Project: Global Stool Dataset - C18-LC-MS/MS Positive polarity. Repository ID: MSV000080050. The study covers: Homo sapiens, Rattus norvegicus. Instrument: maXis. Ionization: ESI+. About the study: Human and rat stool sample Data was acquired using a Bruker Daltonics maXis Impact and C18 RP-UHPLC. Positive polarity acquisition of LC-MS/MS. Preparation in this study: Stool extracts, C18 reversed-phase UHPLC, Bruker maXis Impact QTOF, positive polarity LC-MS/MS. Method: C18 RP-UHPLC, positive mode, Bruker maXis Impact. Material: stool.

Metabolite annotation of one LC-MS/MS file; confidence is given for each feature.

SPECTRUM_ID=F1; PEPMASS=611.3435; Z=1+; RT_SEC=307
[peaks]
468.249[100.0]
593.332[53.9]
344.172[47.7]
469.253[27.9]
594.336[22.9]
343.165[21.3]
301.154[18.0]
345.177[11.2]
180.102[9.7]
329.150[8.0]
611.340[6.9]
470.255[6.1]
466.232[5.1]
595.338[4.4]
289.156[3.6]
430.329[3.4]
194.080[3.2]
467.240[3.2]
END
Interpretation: Ion C33H47N4O7+, likely [M+H]+ of C33H46N4O7; structure open. Likely class: Tetrapyrroles and derivatives. Confidence 0.99.
Peaks: 611.340: C33H47N4O7+ precursor | 593.332: C33H45N4O6+ | 466.232: C26H32N3O5+ | 344.172: C16H26NO7+ | 180.102: C10H14NO2+
Structure candidates for C33H46N4O7 [M+H]+, most likely first: CCC1C(C=C2NC(Cc3[nH]c(CC4NC(=O)C(C(C)O)=C4C)c(C)c3CCC(=O)O)=C(CCC(=O)O)C2C)NC(=O)C1C: 0.06 | CC=C1C(O)NC(Cc2[nH]c(C=c3[nH]c(=C(O)C4NC(=O)C(C)C4CC)c(C)c3CCC(=O)O)c(CCC(=O)O)c2C)C1C: 0.06 | other: 0.88

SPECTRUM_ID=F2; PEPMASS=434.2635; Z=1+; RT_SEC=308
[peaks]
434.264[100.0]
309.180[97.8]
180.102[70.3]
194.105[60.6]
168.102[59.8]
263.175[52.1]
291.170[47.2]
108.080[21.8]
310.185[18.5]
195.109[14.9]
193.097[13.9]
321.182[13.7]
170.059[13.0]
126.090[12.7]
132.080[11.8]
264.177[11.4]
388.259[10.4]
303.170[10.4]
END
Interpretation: Composition C23H36N3O5+; not identified further. Confidence 0.94.
Peaks: 434.264: C23H36N3O5+ precursor | 388.259: C22H34N3O3+ | 309.180: C16H25N2O4+ | 303.170: C17H23N2O3+ | 291.170: C16H23N2O3+ | 263.175: C15H23N2O2+ | 193.097: C10H13N2O2+ | 180.102: C10H14NO2+ | 170.059: C11H8NO+ | 168.102: C9H14NO2+ | 132.080: C9H10N+ | 126.090: C7H12NO+ | 108.080: C7H10N+

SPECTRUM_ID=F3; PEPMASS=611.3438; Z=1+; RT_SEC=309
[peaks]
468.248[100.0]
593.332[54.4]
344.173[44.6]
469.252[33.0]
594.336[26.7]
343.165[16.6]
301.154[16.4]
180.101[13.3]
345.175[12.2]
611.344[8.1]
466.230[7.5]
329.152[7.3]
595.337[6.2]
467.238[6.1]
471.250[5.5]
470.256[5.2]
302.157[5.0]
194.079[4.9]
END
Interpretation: Ion C33H47N4O7+, likely [M+H]+ of C33H46N4O7; structure open. Likely class: Tetrapyrroles and derivatives. Confidence 0.98.
Peaks: 611.344: C33H47N4O7+ precursor | 593.332: C33H45N4O6+ | 468.248: C26H34N3O5+ | 467.238: C30H31N2O3+ | 466.230: C26H32N3O5+ | 194.079: C5H12N3O5+ | 180.101: C10H14NO2+
Structure candidates for C33H46N4O7 [M+H]+, most likely first: CCC1C(C=C2NC(Cc3[nH]c(CC4NC(=O)C(C(C)O)=C4C)c(C)c3CCC(=O)O)=C(CCC(=O)O)C2C)NC(=O)C1C: 0.06 | CC=C1C(O)NC(Cc2[nH]c(C=c3[nH]c(=C(O)C4NC(=O)C(C)C4CC)c(C)c3CCC(=O)O)c(CCC(=O)O)c2C)C1C: 0.06 | other: 0.88

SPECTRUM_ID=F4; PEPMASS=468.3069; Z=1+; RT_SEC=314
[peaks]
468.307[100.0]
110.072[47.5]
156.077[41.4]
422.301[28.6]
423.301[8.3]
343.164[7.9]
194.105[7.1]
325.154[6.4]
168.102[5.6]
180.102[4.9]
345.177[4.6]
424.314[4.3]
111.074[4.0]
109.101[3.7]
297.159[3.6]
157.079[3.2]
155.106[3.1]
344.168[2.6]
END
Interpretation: Ion C24H42N3O6+, likely [M+H]+ of C24H41N3O6; structure open. Confidence 0.92.
Peaks: 468.307: C24H42N3O6+ precursor | 424.314: C23H42N3O4+ | 422.301: C23H40N3O4+ | 180.102: C10H14NO2+ | 168.102: C9H14NO2+ | 156.077: C6H10N3O2+ | 155.106: C9H15O2+ | 110.072: C5H8N3+ | 109.101: C8H13+

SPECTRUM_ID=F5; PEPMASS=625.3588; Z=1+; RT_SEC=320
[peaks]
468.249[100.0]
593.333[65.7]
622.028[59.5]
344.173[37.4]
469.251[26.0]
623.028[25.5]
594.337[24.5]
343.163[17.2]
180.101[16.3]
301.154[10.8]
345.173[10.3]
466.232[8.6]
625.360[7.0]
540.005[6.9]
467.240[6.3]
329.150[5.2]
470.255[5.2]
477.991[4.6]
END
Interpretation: Ion C34H49N4O7+, likely [M+H]+ of C34H48N4O7; structure open. Likely class: Tetrapyrroles and derivatives. Confidence 0.94.
Peaks: 625.360: C34H49N4O7+ precursor | 593.333: C33H45N4O6+ | 468.249: C26H34N3O5+ | 467.240: C28H35O6+ | 466.232: C26H32N3O5+ | 180.101: C10H14NO2+

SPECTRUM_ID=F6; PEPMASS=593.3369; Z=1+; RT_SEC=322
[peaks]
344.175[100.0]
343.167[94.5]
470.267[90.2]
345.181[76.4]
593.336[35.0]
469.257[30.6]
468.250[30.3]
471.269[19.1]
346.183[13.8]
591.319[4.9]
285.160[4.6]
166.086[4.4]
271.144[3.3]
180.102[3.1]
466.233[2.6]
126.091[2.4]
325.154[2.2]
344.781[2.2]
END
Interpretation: Ion C33H45N4O6+, likely [M+H]+ of C33H44N4O6; structure open. Likely class: Tetrapyrroles and derivatives. Confidence 0.98.
Peaks: 593.336: C33H45N4O6+ precursor | 469.257: C28H37O6+ | 344.175: C22H22N3O+ | 285.160: C17H21N2O2+ | 166.086: C9H12NO2+
Structure candidates for C33H44N4O6 [M+H]+, most likely first: Urobilinogen, CCC1=C(C)C(Cc2[nH]c(Cc3[nH]c(CC4NC(=O)C(C)=C4CC)c(C)c3CCC(=O)O)c(CCC(=O)O)c2C)NC1=O: 0.30 | CCC1=C(C)C(Cc2[nH]c(Cc3[nH]c(CC4NC(=O)C(CC)=C4C)c(C)c3CCC(=O)O)c(CCC(=O)O)c2C)NC1=O: 0.03 | CCC=C(C)C(Cc1[nH]c(C=C2N=C(CC3NC(=O)C(C)=C3CC)C(C)=C2CCC(=O)O)c(CCC(=O)O)c1C)NC=O: 0.03 | other: 0.64

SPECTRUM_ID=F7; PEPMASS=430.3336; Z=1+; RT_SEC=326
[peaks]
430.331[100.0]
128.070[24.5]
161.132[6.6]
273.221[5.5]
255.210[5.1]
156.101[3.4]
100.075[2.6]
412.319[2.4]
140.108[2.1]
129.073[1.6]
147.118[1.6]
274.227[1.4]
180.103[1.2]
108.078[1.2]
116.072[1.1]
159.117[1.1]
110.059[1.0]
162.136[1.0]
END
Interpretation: Composition C27H44NO3+; not identified further. Likely class: Steroids and steroid derivatives. Confidence 1.00.
Peaks: 430.331: C27H44NO3+ precursor | 412.319: C27H42NO2+ | 273.221: C19H29O+ | 255.210: C19H27+ | 180.103: C10H14NO2+ | 161.132: C12H17+ | 159.117: C12H15+ | 156.101: C8H14NO2+ | 147.118: C11H15+ | 140.108: C8H14NO+ | 128.070: C6H10NO2+ | 116.072: C5H10NO2+ | 110.059: C6H8NO+ | 100.075: C5H10NO+

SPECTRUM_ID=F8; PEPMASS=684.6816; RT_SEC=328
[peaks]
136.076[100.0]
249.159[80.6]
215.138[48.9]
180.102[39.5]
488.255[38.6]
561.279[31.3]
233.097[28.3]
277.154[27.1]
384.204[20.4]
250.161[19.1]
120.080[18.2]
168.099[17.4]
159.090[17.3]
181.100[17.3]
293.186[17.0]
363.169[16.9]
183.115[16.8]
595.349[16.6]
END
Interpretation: Not annotated.
